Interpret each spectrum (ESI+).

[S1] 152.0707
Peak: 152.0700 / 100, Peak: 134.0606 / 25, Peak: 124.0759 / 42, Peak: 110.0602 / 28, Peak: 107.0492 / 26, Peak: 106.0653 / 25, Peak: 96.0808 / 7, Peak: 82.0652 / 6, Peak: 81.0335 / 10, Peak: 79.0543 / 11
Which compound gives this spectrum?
Ion formula C8H10NO2+; adduct and structure open. Retention 0.8 min.
Peak formulas, by exact mass: 79.0543 C6H7+ loss of C2H3NO2; 81.0335 C5H5O+ loss of C3H5NO; 82.0652 C5H8N+ loss of C3H2O2; 96.0808 C6H10N+ loss of C2O2; 106.0653 C7H8N+ loss of CH2O2; 107.0492 C7H7O+ loss of CH3NO; 110.0602 C6H8NO+ loss of C2H2O; 124.0759 C7H10NO+ loss of CO; 134.0606 C8H8NO+ loss of H2O; 152.0700 C8H10NO2+ (precursor)

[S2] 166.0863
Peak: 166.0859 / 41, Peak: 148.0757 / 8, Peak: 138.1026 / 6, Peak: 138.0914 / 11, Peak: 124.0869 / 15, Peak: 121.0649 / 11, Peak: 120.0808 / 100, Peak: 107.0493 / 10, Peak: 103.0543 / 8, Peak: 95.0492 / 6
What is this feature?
Likely formula C9H11NO2 ([M+H]+, ion C9H12NO2+). Retention 0.9 min.
Candidates for C9H11NO2 [M+H]+, with the chance of each: Phenylalanine, NC(Cc1ccccc1)C(=O)O (0.12); not listed (0.88)
Peak formulas, by exact mass: 95.0492 C6H7O+ loss of C3H5NO; 103.0543 C8H7+ loss of CH5NO2; 107.0493 C7H7O+ loss of C2H5NO; 120.0808 C8H10N+ loss of CH2O2; 121.0649 C8H9O+ loss of CH3NO; 138.0914 C8H12NO+ loss of CO; 148.0757 C9H10NO+ loss of H2O; 166.0859 C9H12NO2+ (precursor)

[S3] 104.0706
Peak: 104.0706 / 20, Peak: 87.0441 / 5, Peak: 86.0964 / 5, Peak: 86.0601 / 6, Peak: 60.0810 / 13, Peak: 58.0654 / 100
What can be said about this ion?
Likely formula C4H9NO2 ([M+H]+, ion C4H10NO2+). Retention 1.2 min.
Peak formulas, by exact mass: 58.0654 C3H8N+ loss of CH2O2; 60.0810 C3H10N+ loss of CO2; 86.0601 C4H8NO+ loss of H2O; 87.0441 C4H7O2+ loss of NH3; 104.0706 C4H10NO2+ (precursor)

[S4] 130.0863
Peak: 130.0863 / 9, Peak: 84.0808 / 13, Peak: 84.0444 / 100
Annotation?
Ion formula C6H12NO2+; adduct and structure open. Retention 1.0 min.
Peak formulas, by exact mass: 84.0444 C4H6NO+ loss of C2H6O; 84.0808 C5H10N+ loss of CH2O2; 130.0863 C6H12NO2+ (precursor)

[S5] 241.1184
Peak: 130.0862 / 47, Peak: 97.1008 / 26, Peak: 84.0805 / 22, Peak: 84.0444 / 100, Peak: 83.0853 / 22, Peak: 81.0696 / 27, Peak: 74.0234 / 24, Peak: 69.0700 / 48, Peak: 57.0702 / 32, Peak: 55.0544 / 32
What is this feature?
Ion formula C11H17N2O4+; adduct and structure open. Retention 0.8 min.
Peak formulas, by exact mass: 55.0544 C4H7+; 57.0702 C4H9+; 69.0700 C5H9+; 74.0234 C2H4NO2+; 81.0696 C6H9+; 83.0853 C6H11+; 84.0444 C4H6NO+; 84.0805 C5H10N+; 97.1008 C7H13+; 130.0862 C6H12NO2+

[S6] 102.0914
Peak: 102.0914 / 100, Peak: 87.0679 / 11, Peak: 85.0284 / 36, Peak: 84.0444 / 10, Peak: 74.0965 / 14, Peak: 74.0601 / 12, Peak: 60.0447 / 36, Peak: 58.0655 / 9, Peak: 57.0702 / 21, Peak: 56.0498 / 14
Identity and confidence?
Ion formula C5H12NO+; adduct and structure open. Retention 0.8 min.
Peak formulas, by exact mass: 56.0498 C3H6N+ loss of C2H6O; 57.0702 C4H9+ loss of CH3NO; 58.0655 C3H8N+ loss of C2H4O; 60.0447 C2H6NO+ loss of C3H6; 74.0601 C3H8NO+ loss of C2H4; 74.0965 C4H12N+ loss of CO; 102.0914 C5H12NO+ (precursor)

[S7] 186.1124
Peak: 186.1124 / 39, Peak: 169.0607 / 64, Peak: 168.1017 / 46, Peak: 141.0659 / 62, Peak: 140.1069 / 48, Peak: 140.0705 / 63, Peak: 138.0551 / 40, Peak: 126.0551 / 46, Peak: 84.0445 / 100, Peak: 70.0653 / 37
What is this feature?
Ion formula C9H16NO3+; adduct and structure open. Retention 1.0 min.
Peak formulas, by exact mass: 70.0653 C4H8N+; 84.0445 C4H6NO+; 126.0551 C6H8NO2+ loss of C3H8O; 138.0551 C7H8NO2+ loss of C2H8O; 140.0705 C7H10NO2+ loss of C2H6O; 140.1069 C8H14NO+ loss of CH2O2; 168.1017 C9H14NO2+ loss of H2O; 186.1124 C9H16NO3+ (precursor)

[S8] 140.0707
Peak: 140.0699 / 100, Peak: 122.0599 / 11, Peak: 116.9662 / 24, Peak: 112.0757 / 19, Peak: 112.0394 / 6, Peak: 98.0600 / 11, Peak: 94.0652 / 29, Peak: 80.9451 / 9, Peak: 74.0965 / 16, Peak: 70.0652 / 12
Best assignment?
Ion formula C7H10NO2+; adduct and structure open. Retention 0.8 min.
Peak formulas, by exact mass: 70.0652 C4H8N+ loss of C3H2O2; 94.0652 C6H8N+ loss of CH2O2; 98.0600 C5H8NO+ loss of C2H2O; 112.0394 C5H6NO2+ loss of C2H4; 112.0757 C6H10NO+ loss of CO; 122.0599 C7H8NO+ loss of H2O; 140.0699 C7H10NO2+ (precursor)

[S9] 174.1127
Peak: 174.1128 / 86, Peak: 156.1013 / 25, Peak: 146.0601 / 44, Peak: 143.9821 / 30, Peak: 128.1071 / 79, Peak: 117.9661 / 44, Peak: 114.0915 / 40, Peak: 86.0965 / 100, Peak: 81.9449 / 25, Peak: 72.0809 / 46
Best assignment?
Ion formula C8H16NO3+; adduct and structure open. Retention 0.8 min.
Peak formulas, by exact mass: 72.0809 C4H10N+; 86.0965 C5H12N+ loss of C3H4O3; 114.0915 C6H12NO+ loss of C2H4O2; 128.1071 C7H14NO+ loss of CH2O2; 156.1013 C8H14NO2+ loss of H2O; 174.1128 C8H16NO3+ (precursor)

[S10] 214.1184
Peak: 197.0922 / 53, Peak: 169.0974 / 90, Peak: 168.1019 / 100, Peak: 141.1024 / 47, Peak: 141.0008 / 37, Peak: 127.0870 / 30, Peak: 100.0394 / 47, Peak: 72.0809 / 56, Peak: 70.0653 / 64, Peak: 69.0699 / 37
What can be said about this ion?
No annotation. Retention 0.9 min.

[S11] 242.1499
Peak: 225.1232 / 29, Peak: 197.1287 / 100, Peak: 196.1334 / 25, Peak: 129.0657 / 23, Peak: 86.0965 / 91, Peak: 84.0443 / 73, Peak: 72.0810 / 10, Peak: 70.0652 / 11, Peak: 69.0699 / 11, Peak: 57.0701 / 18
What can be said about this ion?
Ion formula C11H20N3O3+; adduct and structure open. Class: Carboxylic acids and derivatives. Retention 1.2 min.
Candidates for C11H19N3O3 [M+H]+, with the chance of each: CC(C)CC1NC(=O)C(CCC(N)=O)NC1=O (0.40); 3-(5-butan-2-yl-3,6-dioxopiperazin-2-yl)propanamide, CCC(C)C1NC(=O)C(CCC(N)=O)NC1=O (in silico) (0.07); not listed (0.53)
Peak formulas, by exact mass: 57.0701 C4H9+; 69.0699 C5H9+; 70.0652 C4H8N+; 72.0810 C4H10N+; 84.0443 C4H6NO+; 86.0965 C5H12N+; 129.0657 C5H9N2O2+; 197.1287 C10H17N2O2+ loss of CH3NO; 225.1232 C11H17N2O3+ loss of NH3

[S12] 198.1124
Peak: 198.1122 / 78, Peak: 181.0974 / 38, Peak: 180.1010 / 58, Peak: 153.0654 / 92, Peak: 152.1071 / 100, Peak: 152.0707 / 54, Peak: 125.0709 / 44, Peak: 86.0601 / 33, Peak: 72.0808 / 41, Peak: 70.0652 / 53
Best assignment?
Ion formula C10H16NO3+; adduct and structure open. Retention 0.7 min.
Peak formulas, by exact mass: 70.0652 C4H8N+; 72.0808 C4H10N+; 86.0601 C4H8NO+; 152.0707 C8H10NO2+ loss of C2H6O; 152.1071 C9H14NO+ loss of CH2O2; 180.1010 C10H14NO2+ loss of H2O; 198.1122 C10H16NO3+ (precursor)

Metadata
MS platform: Q Exactive
Run type: blank
Method: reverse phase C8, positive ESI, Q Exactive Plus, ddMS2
Title: Mice GIMap Large-Intestine Positive
